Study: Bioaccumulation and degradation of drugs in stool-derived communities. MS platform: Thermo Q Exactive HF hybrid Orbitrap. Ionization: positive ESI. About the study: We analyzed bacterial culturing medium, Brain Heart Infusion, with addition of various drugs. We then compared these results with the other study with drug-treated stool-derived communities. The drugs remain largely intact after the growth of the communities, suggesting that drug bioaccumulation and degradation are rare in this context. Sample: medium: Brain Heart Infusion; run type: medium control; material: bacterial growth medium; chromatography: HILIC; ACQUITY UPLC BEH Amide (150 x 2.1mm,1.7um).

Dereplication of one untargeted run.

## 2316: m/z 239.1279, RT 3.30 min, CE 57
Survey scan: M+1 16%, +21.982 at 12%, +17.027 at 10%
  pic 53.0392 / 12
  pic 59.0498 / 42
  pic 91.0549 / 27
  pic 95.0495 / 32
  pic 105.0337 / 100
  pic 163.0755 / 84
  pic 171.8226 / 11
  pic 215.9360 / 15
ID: Likely formula C13H18O4 ([M+H]+, ion C13H19O4+).
Peak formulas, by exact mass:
- 53.0392: C4H5+ (C9H14O4 lost)
- 59.0498: C3H7O+ (C10H12O3 lost)
- 91.0549: C7H7+ (C6H12O4 lost)
- 95.0495: C6H7O+ (C7H12O3 lost)
- 105.0337: C7H5O+ (C6H14O3 lost)
- 163.0755: C10H11O2+ (C3H8O2 lost)
Structure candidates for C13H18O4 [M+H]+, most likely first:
- 2-[2-(2-methoxyethoxy)ethoxy]-1-phenylethanone, COCCOCCOCC(=O)c1ccccc1 (14%)
- 1-(2-hydroxypropoxy)propan-2-yl benzoate, CC(O)COCC(C)OC(=O)c1ccccc1 (9%)
- other (77%)

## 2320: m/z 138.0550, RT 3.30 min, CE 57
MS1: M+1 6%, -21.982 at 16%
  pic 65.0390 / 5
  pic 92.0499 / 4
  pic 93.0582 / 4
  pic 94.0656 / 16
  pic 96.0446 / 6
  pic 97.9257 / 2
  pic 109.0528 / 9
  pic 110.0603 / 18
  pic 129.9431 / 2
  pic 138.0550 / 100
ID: The ion is C7H8NO2+. Likely class: Pyridines and derivatives.
Peak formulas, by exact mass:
- 65.0390: C5H5+ (C2H3NO2 lost)
- 92.0499: C6H6N+ (CH2O2 lost)
- 93.0582: C6H7N+•
- 94.0656: C6H8N+ (CO2 lost)
- 96.0446: C5H6NO+ (C2H2O lost)
- 109.0528: C6H7NO+•
- 110.0603: C6H8NO+ (CO lost)
- 138.0550: precursor

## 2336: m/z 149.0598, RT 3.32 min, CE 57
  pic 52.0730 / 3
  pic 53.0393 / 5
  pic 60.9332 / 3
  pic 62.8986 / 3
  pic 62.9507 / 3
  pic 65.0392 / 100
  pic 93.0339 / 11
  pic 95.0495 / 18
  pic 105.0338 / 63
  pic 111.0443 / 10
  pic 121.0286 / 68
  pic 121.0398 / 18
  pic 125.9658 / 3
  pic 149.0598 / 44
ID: The ion is C9H9O2+.
Peak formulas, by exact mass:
- 53.0393: C4H5+ (C5H4O2 lost)
- 65.0392: C5H5+ (C4H4O2 lost)
- 93.0339: C6H5O+ (C3H4O lost)
- 95.0495: C6H7O+ (C3H2O lost)
- 105.0338: C7H5O+ (C2H4O lost)
- 111.0443: C6H7O2+ (C3H2 lost)
- 121.0286: C7H5O2+ (C2H4 lost)
- 149.0598: precursor
Structure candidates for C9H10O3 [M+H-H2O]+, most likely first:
- Ethyl salicylate, CCOC(=O)c1ccccc1O (36%)
- 2-Ethoxybenzoic acid, CCOc1ccccc1C(=O)O (3%)
- other (61%)

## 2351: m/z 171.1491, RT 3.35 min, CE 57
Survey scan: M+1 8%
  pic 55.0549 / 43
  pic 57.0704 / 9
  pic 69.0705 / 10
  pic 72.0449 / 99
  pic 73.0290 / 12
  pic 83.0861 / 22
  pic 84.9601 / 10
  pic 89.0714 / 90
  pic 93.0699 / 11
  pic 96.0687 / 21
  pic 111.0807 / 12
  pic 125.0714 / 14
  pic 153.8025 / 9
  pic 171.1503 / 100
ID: Likely formula C9H18N2O ([M+H]+, ion C9H19N2O+).
Peak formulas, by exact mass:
- 55.0549: C4H7+ (C5H12N2O lost)
- 57.0704: C4H9+ (C5H10N2O lost)
- 69.0705: C5H9+ (C4H10N2O lost)
- 72.0449: C3H6NO+ (C6H13N lost)
- 83.0861: C6H11+ (C3H8N2O lost)
- 89.0714: C3H9N2O+ (C6H10 lost)
- 93.0699: C7H9+ (C2H10N2O lost)
- 111.0807: C7H11O+ (C2H8N2 lost)
- 171.1503: precursor
Structure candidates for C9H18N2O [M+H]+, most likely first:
- 3-Cyclohexyl-1,1-dimethylurea, CN(C)C(=O)NC1CCCCC1 (39%)
- other (61%)

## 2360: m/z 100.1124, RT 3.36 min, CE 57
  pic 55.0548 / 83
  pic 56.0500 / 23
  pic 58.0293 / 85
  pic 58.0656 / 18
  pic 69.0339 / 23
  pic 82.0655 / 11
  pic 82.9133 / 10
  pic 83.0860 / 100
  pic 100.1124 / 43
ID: [M+H]+, C6H13N, C1CCCC(N)C1, Cyclohexylamine [level 2]. (Organic nitrogen compounds > Organonitrogen compounds).
Peak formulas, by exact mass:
- 55.0548: C4H7+ (C2H7N lost)
- 83.0860: C6H11+ (NH3 lost)
- 100.1124: precursor

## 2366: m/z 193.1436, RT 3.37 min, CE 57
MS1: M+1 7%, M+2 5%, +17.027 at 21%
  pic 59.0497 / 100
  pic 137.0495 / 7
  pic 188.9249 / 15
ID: The ion is C9H21O4+.
Peak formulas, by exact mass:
- 59.0497: C3H7O+ (C6H14O3 lost)

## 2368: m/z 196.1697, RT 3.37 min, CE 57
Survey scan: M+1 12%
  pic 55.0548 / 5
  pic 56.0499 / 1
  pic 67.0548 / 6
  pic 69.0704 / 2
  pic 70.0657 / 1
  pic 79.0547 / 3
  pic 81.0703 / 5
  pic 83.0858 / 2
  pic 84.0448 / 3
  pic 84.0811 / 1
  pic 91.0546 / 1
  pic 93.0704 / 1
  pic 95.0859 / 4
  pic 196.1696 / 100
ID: Likely formula C12H21NO ([M+H]+, ion C12H22NO+).
Peak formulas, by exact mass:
- 55.0548: C4H7+ (C8H15NO lost)
- 56.0499: C3H6N+ (C9H16O lost)
- 67.0548: C5H7+ (C7H15NO lost)
- 69.0704: C5H9+ (C7H13NO lost)
- 70.0657: C4H8N+ (C8H14O lost)
- 79.0547: C6H7+ (C6H15NO lost)
- 81.0703: C6H9+ (C6H13NO lost)
- 83.0858: C6H11+ (C6H11NO lost)
- 84.0448: C4H6NO+ (C8H16 lost)
- 84.0811: C5H10N+ (C7H12O lost)
- 91.0546: C7H7+ (C5H15NO lost)
- 93.0704: C7H9+ (C5H13NO lost)
- 95.0859: C7H11+ (C5H11NO lost)
- 196.1696: precursor
Structure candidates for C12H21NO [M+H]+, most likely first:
- 5-[(E)-oct-1-enyl]pyrrolidin-2-one, CCCCCCC=CC1CCC(=O)N1 (16%)
- other (84%)

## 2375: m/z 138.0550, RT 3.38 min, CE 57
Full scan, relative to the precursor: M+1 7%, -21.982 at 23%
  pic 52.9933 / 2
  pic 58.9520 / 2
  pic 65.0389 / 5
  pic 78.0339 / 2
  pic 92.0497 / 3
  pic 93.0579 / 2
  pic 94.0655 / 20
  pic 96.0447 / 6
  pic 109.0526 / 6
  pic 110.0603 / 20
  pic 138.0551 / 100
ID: The ion is C7H8NO2+. Likely class: Pyridines and derivatives.
Peak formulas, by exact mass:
- 65.0389: C5H5+ (C2H3NO2 lost)
- 78.0339: C5H4N+ (C2H4O2 lost)
- 92.0497: C6H6N+ (CH2O2 lost)
- 93.0579: C6H7N+•
- 94.0655: C6H8N+ (CO2 lost)
- 96.0447: C5H6NO+ (C2H2O lost)
- 109.0526: C6H7NO+•
- 110.0603: C6H8NO+ (CO lost)
- 138.0551: precursor

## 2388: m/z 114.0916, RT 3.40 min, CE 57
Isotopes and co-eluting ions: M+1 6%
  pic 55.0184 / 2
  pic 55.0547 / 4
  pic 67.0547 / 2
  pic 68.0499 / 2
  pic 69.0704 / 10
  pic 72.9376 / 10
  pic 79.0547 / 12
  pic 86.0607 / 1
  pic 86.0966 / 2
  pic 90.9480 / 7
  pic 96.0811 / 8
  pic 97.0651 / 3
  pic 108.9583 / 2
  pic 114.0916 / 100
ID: The ion is C6H12NO+.
Peak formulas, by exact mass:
- 55.0184: C3H3O+ (C3H9N lost)
- 55.0547: C4H7+ (C2H5NO lost)
- 67.0547: C5H7+ (CH5NO lost)
- 68.0499: C4H6N+ (C2H6O lost)
- 69.0704: C5H9+ (CH3NO lost)
- 79.0547: C6H7+ (H2O + NH3 lost)
- 86.0607: C4H8NO+ (C2H4 lost)
- 86.0966: C5H12N+ (CO lost)
- 96.0811: C6H10N+ (H2O lost)
- 97.0651: C6H9O+ (NH3 lost)
- 114.0916: precursor

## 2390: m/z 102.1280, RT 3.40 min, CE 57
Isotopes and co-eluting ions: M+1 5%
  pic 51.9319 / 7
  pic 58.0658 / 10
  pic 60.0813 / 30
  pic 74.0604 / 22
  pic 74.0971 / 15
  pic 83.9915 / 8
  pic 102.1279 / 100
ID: The ion is C6H16N+. Likely class: Organonitrogen compounds.
Peak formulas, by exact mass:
- 58.0658: C3H8N+ (C3H8 lost)
- 60.0813: C3H10N+ (C3H6 lost)
- 74.0971: C4H12N+ (C2H4 lost)
- 102.1279: precursor

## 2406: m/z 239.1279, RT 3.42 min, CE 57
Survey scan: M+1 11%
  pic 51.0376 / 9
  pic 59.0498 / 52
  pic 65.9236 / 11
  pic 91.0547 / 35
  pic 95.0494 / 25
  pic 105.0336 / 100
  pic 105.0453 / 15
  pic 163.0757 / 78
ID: Likely formula C13H18O4 ([M+H]+, ion C13H19O4+).
Peak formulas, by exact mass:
- 59.0498: C3H7O+ (C10H12O3 lost)
- 91.0547: C7H7+ (C6H12O4 lost)
- 95.0494: C6H7O+ (C7H12O3 lost)
- 105.0336: C7H5O+ (C6H14O3 lost)
- 163.0757: C10H11O2+ (C3H8O2 lost)
Structure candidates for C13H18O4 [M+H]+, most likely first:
- 2-[2-(2-methoxyethoxy)ethoxy]-1-phenylethanone, COCCOCCOCC(=O)c1ccccc1 (14%)
- 1-(2-hydroxypropoxy)propan-2-yl benzoate, CC(O)COCC(C)OC(=O)c1ccccc1 (9%)
- other (77%)

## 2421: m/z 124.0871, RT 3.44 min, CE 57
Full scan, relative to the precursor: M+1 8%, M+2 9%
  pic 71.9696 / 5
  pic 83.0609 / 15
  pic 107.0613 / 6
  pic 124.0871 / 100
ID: The ion is C6H10N3+.
Peak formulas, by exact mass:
- 83.0609: C4H7N2+ (C2H3N lost)
- 107.0613: C6H7N2+ (NH3 lost)
- 124.0871: precursor
